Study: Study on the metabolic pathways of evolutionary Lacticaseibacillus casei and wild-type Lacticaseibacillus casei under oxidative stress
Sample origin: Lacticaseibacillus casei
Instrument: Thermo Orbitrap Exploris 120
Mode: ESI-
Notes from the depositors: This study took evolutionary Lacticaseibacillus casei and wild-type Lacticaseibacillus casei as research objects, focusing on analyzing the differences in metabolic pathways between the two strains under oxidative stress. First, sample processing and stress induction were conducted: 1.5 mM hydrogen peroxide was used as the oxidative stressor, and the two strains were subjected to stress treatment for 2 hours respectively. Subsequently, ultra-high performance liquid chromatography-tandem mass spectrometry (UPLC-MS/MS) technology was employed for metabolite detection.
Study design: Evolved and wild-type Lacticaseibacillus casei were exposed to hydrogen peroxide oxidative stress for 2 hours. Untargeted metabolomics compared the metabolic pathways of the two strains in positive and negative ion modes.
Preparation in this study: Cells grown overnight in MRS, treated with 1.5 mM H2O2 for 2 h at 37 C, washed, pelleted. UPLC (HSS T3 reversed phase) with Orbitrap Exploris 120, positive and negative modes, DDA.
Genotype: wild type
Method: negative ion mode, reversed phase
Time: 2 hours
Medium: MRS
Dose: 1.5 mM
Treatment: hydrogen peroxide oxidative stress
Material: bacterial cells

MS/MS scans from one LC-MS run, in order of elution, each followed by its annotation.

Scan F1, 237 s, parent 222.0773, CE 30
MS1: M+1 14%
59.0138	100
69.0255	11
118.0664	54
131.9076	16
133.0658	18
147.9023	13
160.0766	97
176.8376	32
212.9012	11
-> The ion is C11H12NO4-. Confidence 0.99.
Annotated peaks: m/z 59.0138 C2H3O2- | m/z 118.0664 C8H8N- | m/z 133.0658 C9H9O- loss of C2H3NO3 | m/z 160.0766 C10H10NO- loss of CH2O3

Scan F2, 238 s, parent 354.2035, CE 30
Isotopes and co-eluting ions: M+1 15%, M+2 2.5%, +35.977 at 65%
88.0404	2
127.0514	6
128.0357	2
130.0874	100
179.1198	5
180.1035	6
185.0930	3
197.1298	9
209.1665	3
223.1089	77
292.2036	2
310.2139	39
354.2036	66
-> The ion is C17H28N3O5-. Confidence 1.00.
Annotated peaks: m/z 127.0514 C5H7N2O2- | m/z 130.0874 C6H12NO2- | m/z 179.1198 C10H15N2O- | m/z 180.1035 C10H14NO2- | m/z 197.1298 C10H17N2O2- | m/z 223.1089 C11H15N2O3- | m/z 310.2139 C16H28N3O3- loss of CO2 | m/z 354.2036 C17H28N3O5- (precursor)

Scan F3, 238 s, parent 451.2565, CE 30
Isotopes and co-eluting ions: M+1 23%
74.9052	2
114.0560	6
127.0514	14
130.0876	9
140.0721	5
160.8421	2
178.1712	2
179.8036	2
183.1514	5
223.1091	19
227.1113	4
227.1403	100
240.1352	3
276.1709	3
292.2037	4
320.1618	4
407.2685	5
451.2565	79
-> Likely formula C22H36N4O6 ([M-H]-, ion C22H35N4O6-). Likely class: Polypeptides. Confidence 1.00.
Annotated peaks: m/z 114.0560 C5H8NO2- | m/z 127.0514 C5H7N2O2- | m/z 130.0876 C6H12NO2- | m/z 140.0721 C7H10NO2- | m/z 223.1091 C11H15N2O3- | m/z 227.1403 C11H19N2O3- | m/z 320.1618 C16H22N3O4- | m/z 451.2565 C22H35N4O6- (precursor)

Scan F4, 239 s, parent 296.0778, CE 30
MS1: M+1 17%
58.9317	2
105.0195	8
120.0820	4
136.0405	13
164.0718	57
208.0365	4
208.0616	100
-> Likely formula C13H15NO7 ([M-H]-, ion C13H14NO7-). Likely class: Carboxylic acids and derivatives. Confidence 1.00.
Annotated peaks: m/z 105.0195 C3H5O4- | m/z 120.0820 C8H10N- | m/z 136.0405 C7H6NO2- | m/z 164.0718 C9H10NO2- | m/z 208.0616 C10H10NO4- loss of C3H4O3

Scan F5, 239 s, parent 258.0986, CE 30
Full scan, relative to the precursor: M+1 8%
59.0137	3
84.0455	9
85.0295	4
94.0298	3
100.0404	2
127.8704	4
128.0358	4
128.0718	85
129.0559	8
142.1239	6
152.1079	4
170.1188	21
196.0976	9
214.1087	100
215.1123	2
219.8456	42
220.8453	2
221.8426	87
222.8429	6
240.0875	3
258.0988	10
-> Likely formula C11H17NO6 ([M-H]-, ion C11H16NO6-). Likely class: Carboxylic acids and derivatives. Confidence 0.98.
Annotated peaks: m/z 84.0455 C4H6NO- | m/z 85.0295 C4H5O2- | m/z 128.0358 C5H6NO3- | m/z 128.0718 C6H10NO2- | m/z 129.0559 C6H9O3- | m/z 142.1239 C8H16NO- | m/z 152.1079 C9H14NO- | m/z 170.1188 C9H16NO2- loss of C2O4 | m/z 196.0976 C10H14NO3- loss of CH2O3 | m/z 214.1087 C10H16NO4- loss of CO2 | m/z 258.0988 C11H16NO6- (precursor)
